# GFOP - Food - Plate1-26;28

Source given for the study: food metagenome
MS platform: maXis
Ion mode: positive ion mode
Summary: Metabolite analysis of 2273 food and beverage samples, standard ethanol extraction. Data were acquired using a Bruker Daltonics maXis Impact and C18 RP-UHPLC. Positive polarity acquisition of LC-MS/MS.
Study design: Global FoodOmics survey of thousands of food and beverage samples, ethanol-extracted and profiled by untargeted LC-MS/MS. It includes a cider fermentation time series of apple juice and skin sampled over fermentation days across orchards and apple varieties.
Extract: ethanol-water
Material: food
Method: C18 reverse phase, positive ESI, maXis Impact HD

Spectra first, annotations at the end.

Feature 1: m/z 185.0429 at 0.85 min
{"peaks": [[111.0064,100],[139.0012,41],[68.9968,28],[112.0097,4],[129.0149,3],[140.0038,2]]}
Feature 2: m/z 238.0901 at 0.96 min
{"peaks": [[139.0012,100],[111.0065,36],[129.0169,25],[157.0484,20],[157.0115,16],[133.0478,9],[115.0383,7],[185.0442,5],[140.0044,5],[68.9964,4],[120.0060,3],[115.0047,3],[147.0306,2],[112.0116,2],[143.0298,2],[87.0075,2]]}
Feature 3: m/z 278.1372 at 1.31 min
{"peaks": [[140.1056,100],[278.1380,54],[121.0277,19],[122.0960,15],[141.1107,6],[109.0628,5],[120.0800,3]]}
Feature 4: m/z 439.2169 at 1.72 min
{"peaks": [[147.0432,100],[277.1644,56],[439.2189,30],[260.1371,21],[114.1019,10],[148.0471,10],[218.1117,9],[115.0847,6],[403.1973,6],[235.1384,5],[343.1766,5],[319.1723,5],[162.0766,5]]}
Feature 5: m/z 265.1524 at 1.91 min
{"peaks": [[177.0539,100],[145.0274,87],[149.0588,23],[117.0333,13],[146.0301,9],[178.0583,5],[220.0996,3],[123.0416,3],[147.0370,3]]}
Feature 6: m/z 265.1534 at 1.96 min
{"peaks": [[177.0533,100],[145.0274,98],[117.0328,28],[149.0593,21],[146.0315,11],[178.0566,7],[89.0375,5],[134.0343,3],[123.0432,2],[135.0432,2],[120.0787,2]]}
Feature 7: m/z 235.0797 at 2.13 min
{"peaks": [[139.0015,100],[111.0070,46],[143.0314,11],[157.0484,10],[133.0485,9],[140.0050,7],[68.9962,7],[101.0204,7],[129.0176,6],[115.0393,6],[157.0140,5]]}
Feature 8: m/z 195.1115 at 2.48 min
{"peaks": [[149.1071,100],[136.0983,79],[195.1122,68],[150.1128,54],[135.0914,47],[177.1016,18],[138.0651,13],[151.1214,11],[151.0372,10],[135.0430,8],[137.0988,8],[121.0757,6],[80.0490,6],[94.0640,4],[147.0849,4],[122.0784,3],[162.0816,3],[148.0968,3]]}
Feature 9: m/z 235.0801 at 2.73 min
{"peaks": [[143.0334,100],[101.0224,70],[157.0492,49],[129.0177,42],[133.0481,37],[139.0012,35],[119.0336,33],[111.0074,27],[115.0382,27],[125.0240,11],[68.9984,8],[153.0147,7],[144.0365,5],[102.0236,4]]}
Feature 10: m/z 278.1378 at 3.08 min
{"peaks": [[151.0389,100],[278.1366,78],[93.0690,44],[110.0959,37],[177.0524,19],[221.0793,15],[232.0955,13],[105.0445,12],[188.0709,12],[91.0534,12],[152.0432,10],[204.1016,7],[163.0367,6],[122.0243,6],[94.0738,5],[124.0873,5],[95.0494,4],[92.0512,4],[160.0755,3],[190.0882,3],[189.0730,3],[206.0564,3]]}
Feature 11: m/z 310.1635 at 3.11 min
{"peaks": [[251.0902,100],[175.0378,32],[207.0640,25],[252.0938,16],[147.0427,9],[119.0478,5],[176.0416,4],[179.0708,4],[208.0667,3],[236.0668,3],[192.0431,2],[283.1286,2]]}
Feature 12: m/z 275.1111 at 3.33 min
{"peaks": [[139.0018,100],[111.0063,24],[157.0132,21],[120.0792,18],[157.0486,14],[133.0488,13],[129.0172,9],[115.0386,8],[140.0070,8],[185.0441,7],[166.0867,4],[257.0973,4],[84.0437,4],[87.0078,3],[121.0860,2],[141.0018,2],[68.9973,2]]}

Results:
1 (185.0429): Composition C8H9O5+; not identified further.
Peak formulas, by exact mass: m/z 111.0064 C5H3O3+; m/z 68.9968 C3HO2+
2 (238.0901): Ion C8H16NO7+, likely [M+NH4]+ of C8H12O7; structure open. Likely class: Carboxylic acids and derivatives.
Peak formulas, by exact mass: m/z 185.0442 C8H9O5+; m/z 157.0484 C7H9O4+; m/z 157.0115 C6H5O5+; m/z 129.0169 C5H5O4+; m/z 115.0383 C5H7O3+; m/z 111.0065 C5H3O3+
Possible structures for C8H12O7 [M+NH4]+ (probability): 24% 2-(2-ethoxy-2-oxoethyl)-2-hydroxybutanedioic acid, CCOC(=O)CC(O)(CC(=O)O)C(=O)O; 6% 3-ethoxycarbonyl-3-hydroxypentanedioic acid, CCOC(=O)C(O)(CC(=O)O)CC(=O)O; 70% not listed
3 (278.1372): Ion C15H20NO4+, likely [M+H]+ of C15H19NO4; structure open. Likely class: Benzene and substituted derivatives.
Peak formulas, by exact mass: m/z 278.1380 C15H20NO4+ precursor; m/z 140.1056 C8H14NO+; m/z 122.0960 C8H12N+; m/z 121.0277 C7H5O2+
4 (439.2169): Ion C20H31N4O7+, likely [M+H]+ of C20H30N4O7; structure open. Likely class: Cinnamic acids and derivatives.
Peak formulas, by exact mass: m/z 439.2189 C20H31N4O7+ precursor; m/z 403.1973 C20H27N4O5+; m/z 343.1766 C18H23N4O3+; m/z 277.1644 C14H21N4O2+; m/z 260.1371 C14H18N3O2+; m/z 235.1384 C8H19N4O4+; m/z 218.1117 C8H16N3O4+; m/z 147.0432 C9H7O2+; m/z 114.1019 C5H12N3+
Possible structures for C20H30N4O7 [M+H]+ (probability): 15% N=C(NCCCCNC(=O)C=Cc1ccc(O)cc1)NC1OC(CO)C(O)C(O)C1O (in silico); 85% not listed
5 (265.1524): C14H20N2O3, seen as [M+H]+. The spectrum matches Feruloylputrescine, COc1cc(C=CC(=O)NCCCCN)ccc1O (MSI level 2). Class: Cinnamic acids and derivatives.
Peak formulas, by exact mass: m/z 177.0539 C10H9O3+ feruloyl acylium; m/z 149.0588 C9H9O2+ (piece *C=Cc1ccc(O)c(OC)c1); m/z 145.0274 C9H5O2+; m/z 117.0333 C8H5O+
6 (265.1534): [M+H]+, C14H20N2O3, COc1cc(C=CC(=O)NCCCCN)ccc1O, Feruloylputrescine [level 2]. (Phenylpropanoids and polyketides / Cinnamic acids and derivatives).
Peak formulas, by exact mass: m/z 177.0533 C10H9O3+ feruloyl acylium; m/z 149.0593 C9H9O2+ (piece *C=Cc1ccc(O)c(OC)c1); m/z 145.0274 C9H5O2+; m/z 135.0432 C8H7O2+; m/z 117.0328 C8H5O+; m/z 89.0375 C7H5+
7 (235.0797): Ion C9H15O7+, likely [M+H]+ of C9H14O7; structure open. Likely class: Carboxylic acids and derivatives.
Peak formulas, by exact mass: m/z 157.0484 C7H9O4+; m/z 133.0485 C5H9O4+; m/z 129.0176 C5H5O4+; m/z 115.0393 C5H7O3+; m/z 111.0070 C5H3O3+; m/z 68.9962 C3HO2+
Possible structures for C9H14O7 [M+H]+ (probability): 14% 3-ethoxycarbonyl-3-hydroxy-5-methoxy-5-oxopentanoic acid, CCOC(=O)C(O)(CC(=O)O)CC(=O)OC; 4% 5-ethoxy-3-hydroxy-3-methoxycarbonyl-5-oxopentanoic acid, CCOC(=O)CC(O)(CC(=O)O)C(=O)OC (in silico); 3% CCOC(=O)CC(O)(CC(=O)OC)C(=O)O (in silico); 79% not listed
8 (195.1115): Ion C10H15N2O2+, likely [M+H]+ of C10H14N2O2; structure open. Likely class: Diazines.
Peak formulas, by exact mass: m/z 195.1122 C10H15N2O2+ precursor; m/z 177.1016 C10H13N2O+; m/z 151.1214 C9H15N2+; m/z 149.1071 C9H13N2+; m/z 136.0983 C8H12N2+•; m/z 135.0914 C8H11N2+; m/z 135.0430 C8H7O2+; m/z 121.0757 C7H9N2+; m/z 80.0490 C5H6N+
9 (235.0801): Ion C9H15O7+, likely [M+H]+ of C9H14O7; structure open. Likely class: Carboxylic acids and derivatives.
Peak formulas, by exact mass: m/z 157.0492 C7H9O4+; m/z 143.0334 C6H7O4+; m/z 133.0481 C5H9O4+; m/z 129.0177 C5H5O4+; m/z 119.0336 C4H7O4+; m/z 115.0382 C5H7O3+; m/z 111.0074 C5H3O3+; m/z 101.0224 C4H5O3+
Possible structures for C9H14O7 [M+H]+ (probability): 8% Trimethyl citrate, COC(=O)CC(O)(CC(=O)OC)C(=O)OC; 6% 3-ethoxycarbonyl-3-hydroxy-5-methoxy-5-oxopentanoic acid, CCOC(=O)C(O)(CC(=O)O)CC(=O)OC; 86% not listed
10 (278.1378): C15H19NO4, [M+H]+: Convolidine or an isomer (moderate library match). COc1cc(C(=O)OC2CC3CCC(C2)N3)ccc1O. (Benzenoids > Benzene and substituted derivatives).
Peak formulas, by exact mass: m/z 278.1366 C15H20NO4+ precursor; m/z 151.0389 C8H7O3+; m/z 110.0959 C7H12N+; m/z 93.0690 C7H9+; m/z 91.0534 C7H7+
11 (310.1635): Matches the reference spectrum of Sinapine. Formula C16H24NO5, ion [M]+, structure c1(O)c(OC)cc(C=CC(=O)OCC[N+](C)(C)C)cc1OC. Belongs to Phenylpropanoids and polyketides / Cinnamic acids and derivatives.
Peak formulas, by exact mass: m/z 251.0902 C13H15O5+ (piece *CCOC(=O)C=Cc1cc(OC)c(O)c(OC)c1); m/z 207.0640 C11H11O4+ (piece *C(=O)C=Cc1cc(OC)c(O)c(OC)c1); m/z 147.0427 C9H7O2+ coumaroyl acylium; m/z 119.0478 C8H7O+
12 (275.1111): Best formula C12H18O7 as [M+H]+; not identified further.
Peak formulas, by exact mass: m/z 185.0441 C8H9O5+; m/z 157.0486 C7H9O4+; m/z 157.0132 C6H5O5+; m/z 133.0488 C5H9O4+; m/z 129.0172 C5H5O4+; m/z 115.0386 C5H7O3+; m/z 111.0063 C5H3O3+
